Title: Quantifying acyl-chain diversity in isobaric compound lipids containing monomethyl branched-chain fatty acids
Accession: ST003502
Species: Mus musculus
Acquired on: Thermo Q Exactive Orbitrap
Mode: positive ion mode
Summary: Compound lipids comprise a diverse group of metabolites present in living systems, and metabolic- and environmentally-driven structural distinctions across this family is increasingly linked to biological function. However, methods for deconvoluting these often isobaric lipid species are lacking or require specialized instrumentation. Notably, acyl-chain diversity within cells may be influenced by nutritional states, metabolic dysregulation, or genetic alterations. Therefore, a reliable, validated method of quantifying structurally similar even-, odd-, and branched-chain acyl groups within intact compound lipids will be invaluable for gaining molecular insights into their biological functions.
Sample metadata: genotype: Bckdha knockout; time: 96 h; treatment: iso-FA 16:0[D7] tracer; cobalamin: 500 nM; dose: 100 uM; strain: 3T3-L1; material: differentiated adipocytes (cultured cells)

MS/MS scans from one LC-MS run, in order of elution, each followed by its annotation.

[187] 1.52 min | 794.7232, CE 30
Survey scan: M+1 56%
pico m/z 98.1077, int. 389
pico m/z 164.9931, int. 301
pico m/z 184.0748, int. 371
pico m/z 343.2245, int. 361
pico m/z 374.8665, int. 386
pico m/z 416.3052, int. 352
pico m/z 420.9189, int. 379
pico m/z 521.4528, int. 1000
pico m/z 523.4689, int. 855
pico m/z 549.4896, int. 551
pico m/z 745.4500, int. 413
Formula only (level 4): ion C49H96NO6+; adduct uncertain.
Peak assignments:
  m/z 523.4689 C33H63O4+
  m/z 184.0748 C12H10NO+

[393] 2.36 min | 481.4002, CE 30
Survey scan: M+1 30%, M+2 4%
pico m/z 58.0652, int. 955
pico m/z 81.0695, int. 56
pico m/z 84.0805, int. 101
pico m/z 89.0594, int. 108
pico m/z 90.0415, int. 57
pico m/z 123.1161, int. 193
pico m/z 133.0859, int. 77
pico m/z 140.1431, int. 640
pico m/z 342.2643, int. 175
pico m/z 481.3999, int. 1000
Neutral formula C28H52N2O4 ([M+H]+); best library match Bis(2,2,6,6-tetramethyl-4-piperidyl)sebacate, SMILES CC1(C)CC(OC(=O)CCCCCCCCC(=O)OC2CC(C)(C)NC(C)(C)C2)CC(C)(C)N1. Compound class: Lipids and lipid-like molecules > Fatty Acyls.
Peak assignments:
  m/z 481.3999 C28H53N2O4+ precursor
  m/z 140.1431 C9H18N+
  m/z 123.1161 C9H15+
  m/z 84.0805 C5H10N+ tetrahydropyridinium (piperidine type)
  m/z 81.0695 C6H9+
  m/z 58.0652 C3H8N+

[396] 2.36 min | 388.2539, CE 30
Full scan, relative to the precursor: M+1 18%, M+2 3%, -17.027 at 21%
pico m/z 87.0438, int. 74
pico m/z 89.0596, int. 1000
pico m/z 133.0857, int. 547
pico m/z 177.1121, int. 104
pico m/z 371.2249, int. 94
Octaethylene glycol, OCCOCCOCCOCCOCCOCCOCCOCCO; C16H34O9, [M+NH4]+. No standard was run. Likely class: Organooxygen compounds.
Peak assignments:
  m/z 177.1121 C8H17O4+
  m/z 133.0857 C6H13O3+
  m/z 89.0596 C4H9O2+
  m/z 87.0438 C4H7O2+
Ranked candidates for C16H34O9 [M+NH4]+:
  Octaethylene glycol, OCCOCCOCCOCCOCCOCCOCCOCCO 0.91
  none of these 0.09

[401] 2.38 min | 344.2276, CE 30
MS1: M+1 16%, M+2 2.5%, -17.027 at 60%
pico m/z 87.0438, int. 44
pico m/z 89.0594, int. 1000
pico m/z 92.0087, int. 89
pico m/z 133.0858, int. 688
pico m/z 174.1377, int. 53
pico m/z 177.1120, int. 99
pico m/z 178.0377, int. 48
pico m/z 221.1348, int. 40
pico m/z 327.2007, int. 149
heptaethylene glycol, OCCOCCOCCOCCOCCOCCOCCO; C14H30O8, [M+NH4]+. No standard was run. Likely class: Organooxygen compounds.
Peak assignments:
  m/z 327.2007 C14H31O8+ (NH3 lost)
  m/z 177.1120 C8H17O4+
  m/z 133.0858 C6H13O3+
  m/z 89.0594 C4H9O2+
  m/z 87.0438 C4H7O2+
Ranked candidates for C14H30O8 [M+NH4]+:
  heptaethylene glycol, OCCOCCOCCOCCOCCOCCOCCO 0.95
  none of these 0.05

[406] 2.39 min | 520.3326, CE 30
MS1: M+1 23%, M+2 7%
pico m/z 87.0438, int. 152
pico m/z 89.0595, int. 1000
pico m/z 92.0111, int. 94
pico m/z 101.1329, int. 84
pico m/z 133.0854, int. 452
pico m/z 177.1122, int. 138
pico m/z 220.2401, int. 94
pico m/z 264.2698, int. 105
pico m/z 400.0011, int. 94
undecaethylene glycol, OCCOCCOCCOCCOCCOCCOCCOCCOCCOCCOCCO; C22H46O12, [M+NH4]+. No standard was run. Likely class: Organooxygen compounds.
Peak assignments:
  m/z 177.1122 C8H17O4+
  m/z 133.0854 C6H13O3+
  m/z 101.1329 C7H17+
  m/z 89.0595 C4H9O2+
  m/z 87.0438 C4H7O2+
Ranked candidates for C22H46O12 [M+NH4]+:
  undecaethylene glycol, OCCOCCOCCOCCOCCOCCOCCOCCOCCOCCOCCO 0.93
  none of these 0.07

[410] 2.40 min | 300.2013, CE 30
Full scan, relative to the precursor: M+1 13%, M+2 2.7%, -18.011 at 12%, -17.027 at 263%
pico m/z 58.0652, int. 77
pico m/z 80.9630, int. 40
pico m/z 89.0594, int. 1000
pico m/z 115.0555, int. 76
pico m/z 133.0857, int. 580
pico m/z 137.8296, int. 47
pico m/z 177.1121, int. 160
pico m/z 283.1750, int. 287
Hexaethylene glycol, OCCOCCOCCOCCOCCOCCO; C12H26O7, [M+NH4]+. No standard was run. Likely class: Organooxygen compounds.
Peak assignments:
  m/z 283.1750 C12H27O7+ (NH3 lost)
  m/z 133.0857 C6H13O3+
  m/z 89.0594 C4H9O2+
Ranked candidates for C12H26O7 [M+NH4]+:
  Hexaethylene glycol, OCCOCCOCCOCCOCCOCCO 0.93
  none of these 0.07

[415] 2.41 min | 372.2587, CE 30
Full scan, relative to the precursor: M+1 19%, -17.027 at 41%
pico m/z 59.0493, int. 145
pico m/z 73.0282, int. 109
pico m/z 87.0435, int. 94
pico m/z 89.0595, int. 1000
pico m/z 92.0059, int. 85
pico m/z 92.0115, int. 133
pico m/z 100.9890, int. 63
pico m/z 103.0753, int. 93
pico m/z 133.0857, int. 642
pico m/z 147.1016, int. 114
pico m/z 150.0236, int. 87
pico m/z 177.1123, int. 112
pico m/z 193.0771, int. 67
Ion C16H38NO8+, likely [M+NH4]+ of C16H34O8; structure open. Likely class: Organooxygen compounds.
Peak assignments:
  m/z 177.1123 C8H17O4+
  m/z 147.1016 C7H15O3+
  m/z 133.0857 C6H13O3+
  m/z 103.0753 C5H11O2+
  m/z 89.0595 C4H9O2+
  m/z 87.0435 C4H7O2+
  m/z 73.0282 C3H5O2+
  m/z 59.0493 C3H7O+
Ranked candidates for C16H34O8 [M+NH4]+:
  COCCOCCOCCOCCOCCOCCOCCOC 0.08
  CC(O)COC(C)COCCOCCOCCOCCOCCO (in silico) 0.06
  OCCCOCCOCCOCCOCCOCCOCCCO 0.04
  none of these 0.82

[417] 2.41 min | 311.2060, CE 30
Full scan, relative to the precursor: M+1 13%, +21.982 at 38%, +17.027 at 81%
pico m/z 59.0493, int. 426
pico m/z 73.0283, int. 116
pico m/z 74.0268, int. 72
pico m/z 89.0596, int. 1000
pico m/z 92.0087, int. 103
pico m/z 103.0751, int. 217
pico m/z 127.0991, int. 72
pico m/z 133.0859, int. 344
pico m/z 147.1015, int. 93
Ion C14H31O7+, likely [M+H]+ of C14H30O7; structure open. Likely class: Organooxygen compounds.
Peak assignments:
  m/z 147.1015 C7H15O3+
  m/z 133.0859 C6H13O3+
  m/z 103.0751 C5H11O2+
  m/z 89.0596 C4H9O2+
  m/z 73.0283 C3H5O2+
  m/z 59.0493 C3H7O+
Ranked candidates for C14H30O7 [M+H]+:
  CC(O)COC(C)COCCOCCOCCOCCO (in silico) 0.08
  CC(CO)OCC(C)OCCOCCOCCOCCO (in silico) 0.07
  CC(O)COCCOCCOCCOCCOCC(C)O (in silico) 0.03
  none of these 0.82
